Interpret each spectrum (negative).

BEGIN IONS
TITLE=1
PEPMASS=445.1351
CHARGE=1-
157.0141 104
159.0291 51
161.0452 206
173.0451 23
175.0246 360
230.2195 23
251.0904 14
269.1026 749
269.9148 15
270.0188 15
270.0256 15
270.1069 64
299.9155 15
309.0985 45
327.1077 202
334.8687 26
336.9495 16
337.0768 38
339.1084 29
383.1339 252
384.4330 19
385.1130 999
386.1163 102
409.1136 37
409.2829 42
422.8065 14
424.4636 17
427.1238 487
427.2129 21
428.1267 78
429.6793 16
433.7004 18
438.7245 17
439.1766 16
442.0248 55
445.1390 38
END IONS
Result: Ion formula C19H25O12-; adduct and structure open. Class: Organooxygen compounds. Retention time: 2095 s. CE 35.
Fragment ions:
157.0141 = C6H5O5-
159.0291 = C6H7O5-
161.0452 = C6H9O5-
175.0246 = C6H7O6-
269.1026 = C13H17O6-
309.0985 = C15H17O7-
327.1077 = C15H19O8-
383.1339 = C18H23O9- (CH2O3 lost)
385.1130 = C17H21O10- (C2H4O2 lost)
427.1238 = C19H23O11- (H2O lost)
445.1390 = C19H25O12- precursor

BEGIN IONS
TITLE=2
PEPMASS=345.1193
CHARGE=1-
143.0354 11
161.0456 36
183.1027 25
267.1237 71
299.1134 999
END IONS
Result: Ion formula C15H21O9-; adduct and structure open. Retention time: 2063 s. CE 35.
Fragment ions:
267.1237 = C14H19O5- (CH2O4 lost)
299.1134 = C14H19O7- (CH2O2 lost)

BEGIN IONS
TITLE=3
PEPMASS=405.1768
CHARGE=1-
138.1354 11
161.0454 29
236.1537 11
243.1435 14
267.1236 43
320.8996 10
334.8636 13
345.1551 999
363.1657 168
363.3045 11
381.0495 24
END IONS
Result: Ion formula C18H29O10-; adduct and structure open. Retention time: 2084 s. CE 35.
Fragment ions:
267.1236 = C14H19O5-
345.1551 = C16H25O8- (C2H4O2 lost)
363.1657 = C16H27O9- (C2H2O lost)

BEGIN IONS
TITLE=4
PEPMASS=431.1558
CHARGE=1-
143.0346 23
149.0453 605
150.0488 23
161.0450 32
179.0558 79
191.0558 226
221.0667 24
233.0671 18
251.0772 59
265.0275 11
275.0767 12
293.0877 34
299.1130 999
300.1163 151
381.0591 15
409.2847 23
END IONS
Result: C19H27O11-; most likely C19H28O11 as [M-H]-. No structure assigned. Retention time: 2044 s. CE 35.
Fragment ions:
149.0453 = C5H9O5-
179.0558 = C6H11O6-
191.0558 = C7H11O6-
251.0772 = C9H15O8-
299.1130 = C14H19O7-

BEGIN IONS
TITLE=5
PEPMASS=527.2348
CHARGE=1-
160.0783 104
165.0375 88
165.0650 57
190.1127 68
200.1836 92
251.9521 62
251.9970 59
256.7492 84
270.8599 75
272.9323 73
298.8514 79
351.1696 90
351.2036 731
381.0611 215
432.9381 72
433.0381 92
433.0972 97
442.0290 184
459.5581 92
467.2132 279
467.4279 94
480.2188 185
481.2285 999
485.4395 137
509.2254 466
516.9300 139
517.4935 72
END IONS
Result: Ion formula C22H39O14-; adduct and structure open. Retention time: 2091 s. CE 35.
Fragment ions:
351.2036 = C16H31O8-
467.2132 = C20H35O12- (C2H4O2 lost)
481.2285 = C21H37O12- (CH2O2 lost)
509.2254 = C22H37O13- (H2O lost)

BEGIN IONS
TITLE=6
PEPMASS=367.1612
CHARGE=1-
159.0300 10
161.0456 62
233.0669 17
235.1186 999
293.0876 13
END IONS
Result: Ion formula C15H27O10-; adduct and structure open. Retention time: 2120 s. CE 35.
Fragment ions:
161.0456 = C6H9O5-
235.1186 = C10H19O6-

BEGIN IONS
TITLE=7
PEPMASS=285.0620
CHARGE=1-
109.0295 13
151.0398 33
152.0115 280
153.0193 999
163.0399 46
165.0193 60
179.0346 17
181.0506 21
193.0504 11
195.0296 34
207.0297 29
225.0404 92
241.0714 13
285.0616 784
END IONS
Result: C12H13O8-; most likely C12H14O8 as [M-H]-. No structure assigned. Retention time: 2123 s. CE 35.
Candidates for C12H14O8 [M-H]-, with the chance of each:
O=C(O)c1cc(OC2OCC(O)C(O)C2O)ccc1O: 13%
not listed: 87%
Fragment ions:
152.0115 = C7H4O4-•
153.0193 = C7H5O4-
163.0399 = C9H7O3-
165.0193 = C8H5O4-
225.0404 = C10H9O6- (C2H4O2 lost)
285.0616 = C12H13O8- precursor

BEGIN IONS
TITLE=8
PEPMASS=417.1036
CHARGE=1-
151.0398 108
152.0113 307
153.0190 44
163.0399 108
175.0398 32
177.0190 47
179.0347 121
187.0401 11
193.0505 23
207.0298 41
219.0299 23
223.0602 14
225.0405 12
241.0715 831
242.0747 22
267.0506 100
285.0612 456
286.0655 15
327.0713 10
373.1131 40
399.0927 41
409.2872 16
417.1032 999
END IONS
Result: C17H21O12-; most likely C17H22O12 as [M-H]-. No structure assigned. Class: Organooxygen compounds. Retention time: 2145 s. CE 35.
Fragment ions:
151.0398 = C8H7O3-
152.0113 = C7H4O4-•
153.0190 = C7H5O4-
163.0399 = C9H7O3-
177.0190 = C9H5O4-
179.0347 = C9H7O4-
207.0298 = C10H7O5-
241.0715 = C11H13O6-
267.0506 = C12H11O7-
285.0612 = C12H13O8-
373.1131 = C16H21O10- (CO2 lost)
399.0927 = C17H19O11- (H2O lost)
417.1032 = C17H21O12- precursor

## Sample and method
Listed for the study as a whole: Petroselinum crispum, blank sample
Instrument: LTQ-FT (Thermo Fisher Scientific)
This injection: cultivar: Paramount; organism: Petroselinum crispum; tissue: shoot
Data set: LC-MS analysis of parsley
Accession: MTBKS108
